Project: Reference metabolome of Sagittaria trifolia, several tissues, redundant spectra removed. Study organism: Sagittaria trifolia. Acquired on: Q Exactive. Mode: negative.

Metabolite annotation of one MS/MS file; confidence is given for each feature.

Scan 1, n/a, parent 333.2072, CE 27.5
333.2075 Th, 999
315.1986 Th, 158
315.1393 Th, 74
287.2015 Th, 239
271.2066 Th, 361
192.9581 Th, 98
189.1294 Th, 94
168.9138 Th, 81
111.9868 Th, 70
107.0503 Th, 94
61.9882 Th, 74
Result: The ion is C20H29O4-. Estimated probability 1.00.
Peak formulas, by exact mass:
- 107.0503 = C7H7O-
- 189.1294 = C13H17O-
- 271.2066 = C19H27O- (CH2O3 lost)
- 287.2015 = C19H27O2- (CH2O2 lost)
- 333.2075 = precursor

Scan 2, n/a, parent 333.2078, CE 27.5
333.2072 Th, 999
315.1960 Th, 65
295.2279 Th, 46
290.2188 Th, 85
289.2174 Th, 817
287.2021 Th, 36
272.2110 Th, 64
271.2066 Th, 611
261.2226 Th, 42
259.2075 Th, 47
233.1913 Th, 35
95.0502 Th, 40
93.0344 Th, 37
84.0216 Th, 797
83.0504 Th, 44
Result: The ion is C20H29O4-. Estimated probability 1.00.
Peak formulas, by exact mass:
- 83.0504 = C5H7O-
- 93.0344 = C6H5O-
- 95.0502 = C6H7O-
- 233.1913 = C16H25O-
- 259.2075 = C18H27O- (C2H2O3 lost)
- 261.2226 = C18H29O- (C2O3 lost)
- 271.2066 = C19H27O- (CH2O3 lost)
- 287.2021 = C19H27O2- (CH2O2 lost)
- 289.2174 = C19H29O2- (CO2 lost)
- 333.2072 = precursor

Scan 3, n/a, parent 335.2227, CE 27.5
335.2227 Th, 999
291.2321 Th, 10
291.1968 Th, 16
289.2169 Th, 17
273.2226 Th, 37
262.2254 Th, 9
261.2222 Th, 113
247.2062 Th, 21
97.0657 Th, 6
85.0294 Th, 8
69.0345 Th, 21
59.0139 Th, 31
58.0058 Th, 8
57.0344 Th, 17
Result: The ion is C20H31O4-. Estimated probability 1.00.
Peak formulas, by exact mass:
- 57.0344 = C3H5O-
- 59.0139 = C2H3O2-
- 69.0345 = C4H5O-
- 85.0294 = C4H5O2-
- 97.0657 = C6H9O-
- 247.2062 = C17H27O- (C3H4O3 lost)
- 261.2222 = C18H29O- (C2H2O3 lost)
- 273.2226 = C19H29O- (CH2O3 lost)
- 289.2169 = C19H29O2- (CH2O2 lost)
- 291.1968 = C18H27O3- (C2H4O lost)
- 335.2227 = precursor

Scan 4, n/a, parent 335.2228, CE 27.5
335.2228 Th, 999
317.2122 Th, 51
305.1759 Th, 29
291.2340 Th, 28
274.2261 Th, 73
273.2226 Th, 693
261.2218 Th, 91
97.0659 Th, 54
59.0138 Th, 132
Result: The ion is C20H31O4-. Estimated probability 1.00.
Peak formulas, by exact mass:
- 59.0138 = C2H3O2-
- 97.0659 = C6H9O-
- 273.2226 = C19H29O- (CH2O3 lost)
- 291.2340 = C19H31O2- (CO2 lost)
- 305.1759 = C18H25O4- (C2H6 lost)
- 317.2122 = C20H29O3- (H2O lost)
- 335.2228 = precursor

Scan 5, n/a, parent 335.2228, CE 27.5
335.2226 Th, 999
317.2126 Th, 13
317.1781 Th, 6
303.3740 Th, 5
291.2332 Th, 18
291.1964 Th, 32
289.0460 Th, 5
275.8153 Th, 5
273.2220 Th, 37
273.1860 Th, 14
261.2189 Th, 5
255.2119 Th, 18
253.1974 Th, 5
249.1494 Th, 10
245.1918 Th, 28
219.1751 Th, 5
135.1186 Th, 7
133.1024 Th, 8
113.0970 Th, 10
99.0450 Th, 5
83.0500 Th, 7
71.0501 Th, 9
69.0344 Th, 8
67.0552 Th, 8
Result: The ion is C20H31O4-. Estimated probability 1.00.
Peak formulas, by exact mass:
- 67.0552 = C5H7-
- 69.0344 = C4H5O-
- 71.0501 = C4H7O-
- 83.0500 = C5H7O-
- 99.0450 = C5H7O2-
- 113.0970 = C7H13O-
- 133.1024 = C10H13-
- 135.1186 = C10H15-
- 219.1751 = C15H23O-
- 245.1918 = C17H25O- (C3H6O3 lost)
- 249.1494 = C15H21O3- (C5H10O lost)
- 253.1974 = C19H25- (CH6O4 lost)
- 255.2119 = C19H27- (CH4O4 lost)
- 273.1860 = C18H25O2- (C2H6O2 lost)
- 273.2220 = C19H29O- (CH2O3 lost)
- 291.1964 = C18H27O3- (C2H4O lost)
- 291.2332 = C19H31O2- (CO2 lost)
- 317.2126 = C20H29O3- (H2O lost)
- 335.2226 = precursor

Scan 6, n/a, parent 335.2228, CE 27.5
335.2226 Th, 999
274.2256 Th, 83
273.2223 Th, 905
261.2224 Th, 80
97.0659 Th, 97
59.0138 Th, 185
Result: The ion is C20H31O4-. Estimated probability 1.00.
Peak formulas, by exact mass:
- 59.0138 = C2H3O2-
- 97.0659 = C6H9O-
- 261.2224 = C18H29O- (C2H2O3 lost)
- 273.2223 = C19H29O- (CH2O3 lost)
- 335.2226 = precursor

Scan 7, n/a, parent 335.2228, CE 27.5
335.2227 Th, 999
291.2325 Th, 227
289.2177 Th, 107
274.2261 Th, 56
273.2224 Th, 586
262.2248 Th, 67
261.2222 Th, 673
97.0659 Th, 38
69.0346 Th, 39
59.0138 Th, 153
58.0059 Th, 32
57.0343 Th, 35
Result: The ion is C20H31O4-. Estimated probability 1.00.
Peak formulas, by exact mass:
- 57.0343 = C3H5O-
- 59.0138 = C2H3O2-
- 69.0346 = C4H5O-
- 97.0659 = C6H9O-
- 261.2222 = C18H29O- (C2H2O3 lost)
- 273.2224 = C19H29O- (CH2O3 lost)
- 289.2177 = C19H29O2- (CH2O2 lost)
- 291.2325 = C19H31O2- (CO2 lost)
- 335.2227 = precursor

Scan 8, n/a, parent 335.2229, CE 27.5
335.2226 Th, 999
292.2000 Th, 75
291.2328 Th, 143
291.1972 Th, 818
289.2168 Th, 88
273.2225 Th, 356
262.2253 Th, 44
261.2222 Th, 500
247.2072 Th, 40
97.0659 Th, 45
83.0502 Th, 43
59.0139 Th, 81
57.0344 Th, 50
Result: The ion is C20H31O4-. Estimated probability 1.00.
Peak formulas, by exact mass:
- 57.0344 = C3H5O-
- 59.0139 = C2H3O2-
- 83.0502 = C5H7O-
- 97.0659 = C6H9O-
- 247.2072 = C17H27O- (C3H4O3 lost)
- 261.2222 = C18H29O- (C2H2O3 lost)
- 273.2225 = C19H29O- (CH2O3 lost)
- 289.2168 = C19H29O2- (CH2O2 lost)
- 291.1972 = C18H27O3- (C2H4O lost)
- 291.2328 = C19H31O2- (CO2 lost)
- 335.2226 = precursor

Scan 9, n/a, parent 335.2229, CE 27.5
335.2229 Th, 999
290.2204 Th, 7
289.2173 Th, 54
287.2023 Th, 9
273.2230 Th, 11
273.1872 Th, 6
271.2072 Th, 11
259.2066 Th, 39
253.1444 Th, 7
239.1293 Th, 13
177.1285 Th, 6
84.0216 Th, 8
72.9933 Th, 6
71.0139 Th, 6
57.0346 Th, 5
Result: The ion is C20H31O4-. Estimated probability 1.00.
Peak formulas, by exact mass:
- 57.0346 = C3H5O-
- 71.0139 = C3H3O2-
- 72.9933 = C2HO3-
- 177.1285 = C12H17O-
- 239.1293 = C13H19O4- (C7H12 lost)
- 253.1444 = C14H21O4- (C6H10 lost)
- 259.2066 = C18H27O- (C2H4O3 lost)
- 271.2072 = C19H27O- (CH2O2 + H2O lost)
- 273.1872 = C18H25O2- (C2H6O2 lost)
- 273.2230 = C19H29O- (CH2O3 lost)
- 287.2023 = C19H27O2- (CH4O2 lost)
- 289.2173 = C19H29O2- (CH2O2 lost)
- 335.2229 = precursor

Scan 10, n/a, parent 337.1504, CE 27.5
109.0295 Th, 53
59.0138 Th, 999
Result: The ion is C14H25O9-. Estimated probability 0.99.
Peak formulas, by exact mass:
- 59.0138 = C2H3O2-
- 109.0295 = C6H5O2-

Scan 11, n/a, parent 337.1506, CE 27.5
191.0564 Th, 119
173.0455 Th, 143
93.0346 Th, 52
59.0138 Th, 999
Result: Tentative composition C14H25O9-. Estimated probability 0.89.
Peak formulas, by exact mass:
- 59.0138 = C2H3O2-
- 93.0346 = C6H5O-
- 173.0455 = C7H9O5-
- 191.0564 = C7H11O6-

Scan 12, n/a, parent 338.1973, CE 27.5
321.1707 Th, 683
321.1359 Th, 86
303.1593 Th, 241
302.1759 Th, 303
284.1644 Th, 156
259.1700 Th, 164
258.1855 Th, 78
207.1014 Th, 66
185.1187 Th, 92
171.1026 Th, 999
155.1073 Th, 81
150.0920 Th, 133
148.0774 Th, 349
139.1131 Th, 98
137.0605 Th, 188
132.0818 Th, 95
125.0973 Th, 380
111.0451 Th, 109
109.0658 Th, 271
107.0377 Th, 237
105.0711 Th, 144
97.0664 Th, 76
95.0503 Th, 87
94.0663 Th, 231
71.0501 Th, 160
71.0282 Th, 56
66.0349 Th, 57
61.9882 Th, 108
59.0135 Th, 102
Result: Tentative composition C18H28NO5-. Estimated probability 0.85.
Peak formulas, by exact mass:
- 59.0135 = C2H3O2-
- 66.0349 = C4H4N-
- 71.0501 = C4H7O-
- 94.0663 = C6H8N-
- 95.0503 = C6H7O-
- 97.0664 = C6H9O-
- 105.0711 = C8H9-
- 107.0377 = C6H5NO-•
- 109.0658 = C7H9O-
- 111.0451 = C6H7O2-
- 125.0973 = C8H13O-
- 132.0818 = C9H10N-
- 137.0605 = C8H9O2-
- 139.1131 = C9H15O-
- 148.0774 = C9H10NO-
- 150.0920 = C9H12NO-
- 155.1073 = C9H15O2-
- 171.1026 = C9H15O3-
- 185.1187 = C10H17O3-
- 259.1700 = C17H23O2- (CH5NO3 lost)
- 302.1759 = C18H24NO3- (2 H2O lost)
- 321.1707 = C18H25O5- (NH3 lost)

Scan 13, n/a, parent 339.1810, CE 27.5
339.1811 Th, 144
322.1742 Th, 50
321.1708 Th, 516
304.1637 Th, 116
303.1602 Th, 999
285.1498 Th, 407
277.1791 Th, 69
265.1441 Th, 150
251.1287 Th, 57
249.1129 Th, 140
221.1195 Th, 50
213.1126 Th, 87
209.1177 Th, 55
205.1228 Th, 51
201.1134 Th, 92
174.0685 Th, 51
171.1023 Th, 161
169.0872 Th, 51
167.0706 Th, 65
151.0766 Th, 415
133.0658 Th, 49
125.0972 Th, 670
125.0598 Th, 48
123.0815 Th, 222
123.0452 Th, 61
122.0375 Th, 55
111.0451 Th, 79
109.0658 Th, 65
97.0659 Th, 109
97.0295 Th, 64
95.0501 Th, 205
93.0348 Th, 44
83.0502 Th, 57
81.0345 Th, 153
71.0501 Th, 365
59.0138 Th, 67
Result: The ion is C18H27O6-. Estimated probability 1.00.
Peak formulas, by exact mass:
- 59.0138 = C2H3O2-
- 71.0501 = C4H7O-
- 81.0345 = C5H5O-
- 83.0502 = C5H7O-
- 93.0348 = C6H5O-
- 95.0501 = C6H7O-
- 97.0295 = C5H5O2-
- 97.0659 = C6H9O-
- 109.0658 = C7H9O-
- 111.0451 = C6H7O2-
- 123.0452 = C7H7O2-
- 123.0815 = C8H11O-
- 125.0972 = C8H13O-
- 133.0658 = C9H9O-
- 151.0766 = C9H11O2-
- 167.0706 = C9H11O3-
- 169.0872 = C9H13O3-
- 171.1023 = C9H15O3-
- 201.1134 = C10H17O4-
- 205.1228 = C13H17O2-
- 209.1177 = C12H17O3-
- 213.1126 = C11H17O4-
- 221.1195 = C13H17O3-
- 249.1129 = C14H17O4- (C4H10O2 lost)
- 251.1287 = C14H19O4- (C4H8O2 lost)
- 265.1441 = C15H21O4- (C3H6O2 lost)
- 285.1498 = C18H21O3- (3 H2O lost)
- 303.1602 = C18H23O4- (2 H2O lost)
- 321.1708 = C18H25O5- (H2O lost)
- 339.1811 = precursor

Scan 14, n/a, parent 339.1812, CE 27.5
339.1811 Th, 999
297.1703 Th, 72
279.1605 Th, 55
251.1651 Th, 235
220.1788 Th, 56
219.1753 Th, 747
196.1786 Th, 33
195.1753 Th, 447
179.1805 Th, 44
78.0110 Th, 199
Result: The ion is C18H27O6-. Estimated probability 0.94.
Peak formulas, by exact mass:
- 179.1805 = C13H23-
- 195.1753 = C13H23O-
- 219.1753 = C15H23O-
- 251.1651 = C15H23O3- (C3H4O3 lost)
- 279.1605 = C16H23O4- (C2H4O2 lost)
- 297.1703 = C16H25O5- (C2H2O lost)
- 339.1811 = precursor

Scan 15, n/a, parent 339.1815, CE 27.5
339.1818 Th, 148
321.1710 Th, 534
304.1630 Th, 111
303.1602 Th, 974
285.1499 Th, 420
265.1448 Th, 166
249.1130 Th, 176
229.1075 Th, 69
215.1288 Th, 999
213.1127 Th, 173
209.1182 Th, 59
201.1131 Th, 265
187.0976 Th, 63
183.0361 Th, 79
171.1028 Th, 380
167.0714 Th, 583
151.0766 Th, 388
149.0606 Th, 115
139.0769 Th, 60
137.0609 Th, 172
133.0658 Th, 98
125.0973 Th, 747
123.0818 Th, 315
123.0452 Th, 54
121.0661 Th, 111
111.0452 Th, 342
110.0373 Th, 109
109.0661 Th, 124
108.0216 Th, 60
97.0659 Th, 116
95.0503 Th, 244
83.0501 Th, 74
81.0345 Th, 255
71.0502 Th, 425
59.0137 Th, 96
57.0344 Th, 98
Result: The ion is C18H27O6-. Estimated probability 1.00.
Peak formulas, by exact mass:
- 57.0344 = C3H5O-
- 59.0137 = C2H3O2-
- 71.0502 = C4H7O-
- 81.0345 = C5H5O-
- 83.0501 = C5H7O-
- 95.0503 = C6H7O-
- 97.0659 = C6H9O-
- 109.0661 = C7H9O-
- 110.0373 = C6H6O2-•
- 111.0452 = C6H7O2-
- 121.0661 = C8H9O-
- 123.0452 = C7H7O2-
- 123.0818 = C8H11O-
- 125.0973 = C8H13O-
- 133.0658 = C9H9O-
- 137.0609 = C8H9O2-
- 139.0769 = C8H11O2-
- 149.0606 = C9H9O2-
- 151.0766 = C9H11O2-
- 167.0714 = C9H11O3-
- 171.1028 = C9H15O3-
- 187.0976 = C9H15O4-
- 201.1131 = C10H17O4-
- 209.1182 = C12H17O3-
- 213.1127 = C11H17O4-
- 215.1288 = C11H19O4-
- 229.1075 = C11H17O5-
- 249.1130 = C14H17O4- (C4H10O2 lost)
- 265.1448 = C15H21O4- (C3H6O2 lost)
- 285.1499 = C18H21O3- (3 H2O lost)
- 303.1602 = C18H23O4- (2 H2O lost)
- 321.1710 = C18H25O5- (H2O lost)
- 339.1818 = precursor

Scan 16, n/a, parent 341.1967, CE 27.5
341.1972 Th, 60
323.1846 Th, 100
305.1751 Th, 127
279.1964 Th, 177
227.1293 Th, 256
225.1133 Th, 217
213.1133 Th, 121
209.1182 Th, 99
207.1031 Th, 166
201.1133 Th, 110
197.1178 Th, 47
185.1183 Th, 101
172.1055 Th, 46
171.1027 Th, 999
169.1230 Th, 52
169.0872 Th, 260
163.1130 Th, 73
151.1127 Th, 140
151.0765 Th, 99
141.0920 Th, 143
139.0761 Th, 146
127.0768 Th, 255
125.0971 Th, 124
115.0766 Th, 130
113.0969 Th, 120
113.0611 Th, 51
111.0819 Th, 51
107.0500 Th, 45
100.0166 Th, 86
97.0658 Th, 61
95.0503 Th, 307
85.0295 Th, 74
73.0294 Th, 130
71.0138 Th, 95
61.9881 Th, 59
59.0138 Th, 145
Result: The ion is C18H29O6-. Estimated probability 1.00.
Peak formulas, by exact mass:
- 59.0138 = C2H3O2-
- 71.0138 = C3H3O2-
- 73.0294 = C3H5O2-
- 85.0295 = C4H5O2-
- 95.0503 = C6H7O-
- 97.0658 = C6H9O-
- 107.0500 = C7H7O-
- 111.0819 = C7H11O-
- 113.0611 = C6H9O2-
- 113.0969 = C7H13O-
- 115.0766 = C6H11O2-
- 125.0971 = C8H13O-
- 127.0768 = C7H11O2-
- 139.0761 = C8H11O2-
- 141.0920 = C8H13O2-
- 151.0765 = C9H11O2-
- 151.1127 = C10H15O-
- 163.1130 = C11H15O-
- 169.0872 = C9H13O3-
- 169.1230 = C10H17O2-
- 171.1027 = C9H15O3-
- 185.1183 = C10H17O3-
- 197.1178 = C11H17O3-
- 201.1133 = C10H17O4-
- 207.1031 = C12H15O3-
- 209.1182 = C12H17O3-
- 213.1133 = C11H17O4-
- 225.1133 = C12H17O4-
- 227.1293 = C12H19O4-
- 279.1964 = C17H27O3- (CH2O3 lost)
- 341.1972 = precursor

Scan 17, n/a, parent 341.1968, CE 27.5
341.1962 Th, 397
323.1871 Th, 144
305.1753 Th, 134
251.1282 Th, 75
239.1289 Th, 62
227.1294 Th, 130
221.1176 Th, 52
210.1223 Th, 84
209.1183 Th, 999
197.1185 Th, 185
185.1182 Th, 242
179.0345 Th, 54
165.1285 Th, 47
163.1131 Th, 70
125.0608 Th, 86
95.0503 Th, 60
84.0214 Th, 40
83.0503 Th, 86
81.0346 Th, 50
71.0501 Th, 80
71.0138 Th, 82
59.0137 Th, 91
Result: Ion C18H29O6-, likely [M-H]- of C18H30O6; structure open. Estimated probability 0.99.
Peak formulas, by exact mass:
- 59.0137 = C2H3O2-
- 71.0138 = C3H3O2-
- 71.0501 = C4H7O-
- 81.0346 = C5H5O-
- 83.0503 = C5H7O-
- 95.0503 = C6H7O-
- 125.0608 = C7H9O2-
- 163.1131 = C11H15O-
- 165.1285 = C11H17O-
- 179.0345 = C9H7O4-
- 185.1182 = C10H17O3-
- 197.1185 = C11H17O3-
- 209.1183 = C12H17O3-
- 227.1294 = C12H19O4-
- 239.1289 = C13H19O4-
- 305.1753 = C18H25O4- (2 H2O lost)
- 323.1871 = C18H27O5- (H2O lost)
- 341.1962 = precursor

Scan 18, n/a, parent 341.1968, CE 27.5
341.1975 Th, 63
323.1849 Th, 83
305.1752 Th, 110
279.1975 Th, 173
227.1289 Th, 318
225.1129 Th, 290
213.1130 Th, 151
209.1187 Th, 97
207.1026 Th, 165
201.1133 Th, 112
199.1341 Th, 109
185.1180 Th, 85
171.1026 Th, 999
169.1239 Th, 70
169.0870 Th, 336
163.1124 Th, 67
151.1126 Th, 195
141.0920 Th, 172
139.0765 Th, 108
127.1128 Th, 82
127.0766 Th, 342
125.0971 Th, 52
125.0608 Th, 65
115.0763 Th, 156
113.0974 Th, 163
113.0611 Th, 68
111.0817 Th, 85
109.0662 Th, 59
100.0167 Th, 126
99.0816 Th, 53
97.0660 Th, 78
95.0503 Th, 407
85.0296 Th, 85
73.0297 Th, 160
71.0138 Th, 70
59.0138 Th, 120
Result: The ion is C18H29O6-. Estimated probability 1.00.
Peak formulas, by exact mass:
- 59.0138 = C2H3O2-
- 71.0138 = C3H3O2-
- 73.0297 = C3H5O2-
- 85.0296 = C4H5O2-
- 95.0503 = C6H7O-
- 97.0660 = C6H9O-
- 99.0816 = C6H11O-
- 109.0662 = C7H9O-
- 111.0817 = C7H11O-
- 113.0611 = C6H9O2-
- 113.0974 = C7H13O-
- 115.0763 = C6H11O2-
- 125.0608 = C7H9O2-
- 125.0971 = C8H13O-
- 127.0766 = C7H11O2-
- 127.1128 = C8H15O-
- 139.0765 = C8H11O2-
- 141.0920 = C8H13O2-
- 151.1126 = C10H15O-
- 163.1124 = C11H15O-
- 169.0870 = C9H13O3-
- 169.1239 = C10H17O2-
- 171.1026 = C9H15O3-
- 185.1180 = C10H17O3-
- 199.1341 = C11H19O3-
- 201.1133 = C10H17O4-
- 207.1026 = C12H15O3-
- 209.1187 = C12H17O3-
- 213.1130 = C11H17O4-
- 225.1129 = C12H17O4-
- 227.1289 = C12H19O4-
- 279.1975 = C17H27O3- (CH2O3 lost)
- 341.1975 = precursor
